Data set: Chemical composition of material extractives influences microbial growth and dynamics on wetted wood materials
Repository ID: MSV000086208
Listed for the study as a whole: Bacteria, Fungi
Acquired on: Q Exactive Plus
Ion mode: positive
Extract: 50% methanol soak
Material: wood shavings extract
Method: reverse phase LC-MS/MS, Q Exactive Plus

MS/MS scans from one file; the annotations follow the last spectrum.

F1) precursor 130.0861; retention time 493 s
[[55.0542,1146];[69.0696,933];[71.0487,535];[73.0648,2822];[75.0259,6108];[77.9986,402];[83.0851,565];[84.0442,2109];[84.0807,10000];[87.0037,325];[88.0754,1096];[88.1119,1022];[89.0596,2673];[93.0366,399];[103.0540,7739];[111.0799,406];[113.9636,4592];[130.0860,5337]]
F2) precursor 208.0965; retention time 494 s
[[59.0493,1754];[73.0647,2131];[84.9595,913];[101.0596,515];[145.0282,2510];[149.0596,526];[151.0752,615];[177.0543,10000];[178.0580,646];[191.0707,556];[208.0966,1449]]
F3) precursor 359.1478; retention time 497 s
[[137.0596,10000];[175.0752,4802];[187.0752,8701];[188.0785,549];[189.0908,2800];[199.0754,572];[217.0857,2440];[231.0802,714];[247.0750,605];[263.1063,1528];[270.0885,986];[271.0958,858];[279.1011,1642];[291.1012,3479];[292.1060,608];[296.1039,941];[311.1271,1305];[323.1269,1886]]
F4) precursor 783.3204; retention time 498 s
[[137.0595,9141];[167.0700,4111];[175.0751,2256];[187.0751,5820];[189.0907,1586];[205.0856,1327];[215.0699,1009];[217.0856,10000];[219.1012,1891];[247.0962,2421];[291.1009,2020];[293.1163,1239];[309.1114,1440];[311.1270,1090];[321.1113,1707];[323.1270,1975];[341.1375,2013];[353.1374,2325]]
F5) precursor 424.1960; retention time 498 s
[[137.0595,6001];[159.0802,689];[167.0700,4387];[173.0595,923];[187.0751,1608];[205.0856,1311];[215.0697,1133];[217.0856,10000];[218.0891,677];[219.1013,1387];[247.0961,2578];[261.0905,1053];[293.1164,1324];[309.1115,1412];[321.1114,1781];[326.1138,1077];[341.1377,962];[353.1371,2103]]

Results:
F1 (130.0861): Ion C6H12NO2+, likely [M+H]+ of C6H11NO2; structure open. (p = 0.94).
Peaks:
- 55.0542 C4H7+ (loss of C2H5NO2)
- 69.0696 C5H9+ (loss of CH3NO2)
- 71.0487 C4H7O+ (loss of C2H5NO)
- 73.0648 C4H9O+ (loss of C2H3NO)
- 84.0442 C4H6NO+ (loss of C2H6O)
- 84.0807 C5H10N+ (loss of CH2O2)
- 88.0754 C4H10NO+ (loss of C2H2O)
- 89.0596 C4H9O2+ (loss of C2H3N)
- 130.0860 C6H12NO2+ precursor
Possible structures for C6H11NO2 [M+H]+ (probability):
- 11% Pipecolic acid, O=C(O)C1CCCCN1
- 4% cycloleucine, NC1(C(=O)O)CCCC1
- 85% not listed
F2 (208.0965): Composition C11H14NO3+; not identified further. (p = 0.99).
Peaks:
- 59.0493 C3H7O+
- 73.0647 C4H9O+
- 101.0596 C5H9O2+
- 145.0282 C9H5O2+ (loss of C2H9NO)
- 149.0596 C9H9O2+ (loss of C2H5NO)
- 151.0752 C9H11O2+ (loss of C2H3NO)
- 177.0543 C10H9O3+ (loss of CH5N)
- 191.0707 C11H11O3+ (loss of NH3)
- 208.0966 C11H14NO3+ precursor
F3 (359.1478): Level 3: C20H22O6 | [M+H]+ | pinoresinol or isomer | c1cc(C2OCC3C(c4ccc(O)c(OC)c4)OCC23)cc(OC)c1O.
Peaks:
- 137.0596 C8H9O2+
- 175.0752 C11H11O2+
- 187.0752 C12H11O2+
- 189.0908 C12H13O2+
- 199.0754 C13H11O2+
- 217.0857 C13H13O3+
- 231.0802 C17H11O+
- 247.0750 C17H11O2+
- 263.1063 C18H15O2+ (loss of C2H8O4)
- 271.0958 C16H15O4+ (loss of C4H8O2)
- 279.1011 C18H15O3+ (loss of C2H8O3)
- 291.1012 C19H15O3+ (loss of CH8O3)
- 311.1271 C19H19O4+ (loss of CH4O2)
- 323.1269 C20H19O4+ (loss of 2 H2O)
F4 (783.3204): Unknown.
F5 (424.1960): Ion C21H30NO8+, likely [M+NH4]+ of C21H26O8; structure open.
Peaks:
- 137.0595 C8H9O2+
- 159.0802 C11H11O+
- 167.0700 C9H11O3+
- 173.0595 C11H9O2+
- 187.0751 C12H11O2+
- 205.0856 C12H13O3+
- 215.0697 C13H11O3+
- 217.0856 C13H13O3+
- 219.1013 C13H15O3+
- 247.0961 C14H15O4+
- 261.0905 C18H13O2+
- 293.1164 C19H17O3+
- 309.1115 C19H17O4+
- 321.1114 C20H17O4+
- 341.1377 C20H21O5+ (loss of CH9NO3)
- 353.1371 C21H21O5+ (loss of H9NO3)
